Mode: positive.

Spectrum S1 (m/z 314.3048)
* 296.294 [999] (C19H38NO+ (loss of H2O))
* 297.298 [261]
* 314.305 [197] (C19H40NO2+ precursor)
* 100.076 [80] (C5H10NO+)
* 266.284 [59] (C18H36N+ (loss of CH4O2))
* 86.060 [48] (C4H8NO+)
* 278.284 [42] (C19H36N+ (loss of 2 H2O))
* 95.086 [34]
* 81.070 [34]
Interpretation: Ion C19H40NO2+, likely [M+H]+ of C19H39NO2; structure open. RT 6.0 min.

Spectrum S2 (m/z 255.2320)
* 83.086 [999] (C6H11+)
* 219.211 [891] (C16H27+ (loss of 2 H2O))
* 97.101 [781] (C7H13+)
* 135.117 [757]
* 81.070 [728] (C6H9+)
* 95.086 [722] (C7H11+)
* 121.101 [659]
* 149.133 [649]
* 107.086 [494] (C8H11+)
* 109.101 [462] (C8H13+)
* 93.070 [456] (C7H9+)
* 163.148 [443]
* 97.065 [433] (C6H9O+)
* 237.221 [414] (C16H29O+ (loss of H2O))
* 85.101 [386] (C6H13+)
* 139.112 [360] (C9H15O+)
* 125.096 [332] (C8H13O+)
* 123.117 [314]
* 111.080 [312] (C7H11O+)
* 153.127 [260] (C10H17O+)
* 111.117 [249] (C8H15+)
* 167.143 [198] (C11H19O+ (loss of C5H12O))
* 220.214 [189]
* 79.054 [165] (C6H7+)
* 137.132 [164] (C10H17+)
* 177.164 [162] (C13H21+ (loss of C3H10O2))
* 181.159 [143] (C12H21O+ (loss of C4H10O))
* 115.075 [130] (C6H11O2+)
* 129.091 [121] (C7H13O2+)
* 238.225 [114]
* 136.120 [106]
* 150.136 [104]
* 99.080 [88] (C6H11O+)
* 83.049 [83] (C5H7O+)
* 164.152 [81]
* 122.105 [78]
Interpretation: The ion is C16H31O2+. Likely class: Fatty Acyls. RT 6.0 min.

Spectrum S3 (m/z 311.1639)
* 135.044 [999] (C8H7O2+)
* 161.096 [422] (C11H13O+)
* 136.047 [102]
* 162.100 [58]
Interpretation: [M+H]+ of C20H22O3: Avobenzone, COc1ccc(C(=O)CC(=O)c2ccc(C(C)(C)C)cc2)cc1, or an isomer much like it. Likely class: Linear 1,3-diarylpropanoids. RT 6.1 min.
Ranked candidates for C20H22O3 [M+H]+: 0.48 Avobenzone, COc1ccc(C(=O)CC(=O)c2ccc(C(C)(C)C)cc2)cc1 | 0.52 something else

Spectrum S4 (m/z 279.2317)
* 95.086 [999] (C7H11+)
* 81.070 [865] (C6H9+)
* 109.101 [409] (C8H13+)
* 107.086 [365] (C8H11+)
* 279.236 [308]
* 133.065 [303] (C9H9O+)
* 121.101 [278]
* 123.117 [257]
* 135.080 [248] (C9H11O+)
* 93.070 [232] (C7H9+)
* 149.025 [177]
* 83.086 [170] (C6H11+)
* 135.117 [163]
* 97.101 [161] (C7H13+)
* 243.211 [147] (C18H27+ (loss of 2 H2O))
* 137.133 [128] (C10H17+)
* 133.101 [122] (C10H13+)
* 131.086 [118] (C10H11+)
* 119.086 [115] (C9H11+)
* 149.133 [112] (C11H17+)
* 159.117 [112]
* 261.221 [106] (C18H29O+ (loss of H2O))
* 149.096 [104] (C10H13O+)
* 79.055 [100] (C6H7+)
* 96.089 [98]
* 151.148 [97] (C11H19+)
* 173.133 [93]
* 219.211 [90] (C16H27+ (loss of C2H4O2))
* 163.114 [89]
* 147.117 [87] (C11H15+)
* 145.101 [87] (C11H13+)
* 161.133 [87] (C12H17+)
* 195.138 [83] (C12H19O2+ (loss of C6H12))
* 177.128 [82] (C12H17O+)
* 91.054 [81] (C7H7+)
* 209.153 [70] (C13H21O2+ (loss of C5H10))
Interpretation: The ion is C18H31O2+. Likely class: Fatty Acyls. RT 6.0 min.

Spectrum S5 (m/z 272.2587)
* 95.086 [999] (C7H11+)
* 255.231 [920] (C16H31O2+ (loss of NH3))
* 85.101 [778] (C6H13+)
* 109.101 [666] (C8H13+)
* 81.070 [637] (C6H9+)
* 97.101 [464] (C7H13+)
* 254.252 [421]
* 83.086 [391] (C6H11+)
* 123.117 [348]
* 113.096 [343] (C7H13O+)
* 127.112 [292] (C8H15O+)
* 217.195 [288]
* 254.288 [275]
* 244.263 [245] (C15H34NO+ (loss of CO))
* 121.101 [231]
* 90.055 [209] (C3H8NO2+)
* 256.239 [205]
* 111.117 [198] (C8H15+)
* 133.101 [183] (C10H13+)
* 135.117 [177]
* 93.070 [174] (C7H9+)
* 96.089 [170]
* 99.081 [161] (C6H11O+)
* 107.086 [158] (C8H11+)
* 235.206 [155]
* 218.199 [150]
* 110.105 [144]
* 137.133 [138] (C10H17+)
* 147.117 [138] (C11H15+)
* 161.135 [115]
* 149.135 [111]
* 119.086 [109] (C9H11+)
* 236.213 [107]
* 151.151 [107]
* 211.209 [96]
* 86.105 [93]
Interpretation: The ion is C16H34NO2+. RT 6.1 min.

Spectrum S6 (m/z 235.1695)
* 235.169 [999] (C15H23O2+ precursor)
* 179.107 [219] (C11H15O2+ (loss of C4H8))
* 95.086 [91] (C7H11+)
* 219.211 [88]
* 81.070 [85] (C6H9+)
* 135.117 [73]
* 121.101 [72]
* 83.086 [68] (C6H11+)
* 109.101 [63] (C8H13+)
* 217.195 [50]
* 97.101 [45] (C7H13+)
* 180.110 [39]
* 149.133 [38] (C11H17+ (loss of C4H6O2))
* 123.117 [37]
* 107.085 [37] (C8H11+)
* 163.151 [32]
* 93.070 [27] (C7H9+)
* 137.133 [27] (C10H17+ (loss of C5H6O2))
* 133.065 [22] (C9H9O+)
* 79.055 [21] (C6H7+)
* 97.066 [18] (C6H9O+)
* 177.057 [18]
* 111.118 [17]
* 133.103 [17]
* 147.119 [16]
* 123.045 [15]
* 172.095 [13]
* 151.150 [12]
* 111.082 [12]
* 119.087 [12] (C9H11+)
* 161.135 [11]
* 91.055 [11] (C7H7+)
* 105.071 [11] (C8H9+)
Interpretation: The ion is C15H23O2+. RT 6.0 min.

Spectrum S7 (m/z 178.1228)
* 178.123 [999] (C11H16NO+ precursor)
* 119.049 [499] (C8H7O+ (loss of C3H9N))
* 161.060 [325]
* 91.054 [156] (C7H7+ (loss of C4H9NO))
* 95.086 [67] (C7H11+ (loss of C4H5NO))
* 133.065 [57] (C9H9O+ (loss of C2H7N))
* 120.054 [54]
* 81.070 [46] (C6H9+ (loss of C5H7NO))
* 88.022 [45]
* 121.101 [43]
* 150.055 [39]
* 116.002 [39]
* 109.101 [34] (C8H13+ (loss of C3H3NO))
* 93.070 [31] (C7H9+ (loss of C4H7NO))
* 97.992 [30]
* 161.135 [28]
* 119.087 [24]
* 107.087 [23]
* 79.055 [21] (C6H7+ (loss of C5H9NO))
* 135.118 [19]
* 123.118 [19]
* 105.071 [18]
* 133.103 [17]
* 162.065 [16]
Interpretation: The ion is C11H16NO+. RT 6.1 min.

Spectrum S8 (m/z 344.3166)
* 255.232 [999] (C16H31O2+ (loss of C4H11NO))
* 344.317 [435] (C20H42NO3+ precursor)
* 256.235 [186]
* 88.076 [117] (C4H10NO+)
* 119.086 [94] (C9H11+)
* 326.274 [88]
* 240.232 [72] (C15H30NO+)
* 95.086 [69] (C7H11+)
* 284.299 [69]
* 237.164 [68]
* 300.289 [64] (C18H38NO2+ (loss of C2H4O))
* 282.279 [61] (C18H36NO+ (loss of C2H6O2))
* 133.065 [61]
* 97.102 [48] (C7H13+)
* 109.102 [43] (C8H13+)
* 255.207 [42]
* 83.086 [41] (C6H11+)
* 326.309 [39]
* 81.071 [38]
* 244.267 [35]
* 325.179 [35]
* 284.262 [33]
* 126.056 [32]
Interpretation: The ion is C20H42NO3+. RT 6.1 min.

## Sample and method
Listed for the study as a whole: Homo sapiens, Propionibacterium acnes
Instrument: Q Exactive
Study design: Hair follicle extracts were analysed to detect propimycin, a cyclic peptide potentially produced by Propionibacterium acnes in skin pores. Untargeted LC-MS was combined with targeted analysis. Samples include patient follicle extracts, colony samples, blanks and standards.
Preparation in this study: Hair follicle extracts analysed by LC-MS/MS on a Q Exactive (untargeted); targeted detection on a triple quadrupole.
Dataset: hair follicles propimycin detection
Repository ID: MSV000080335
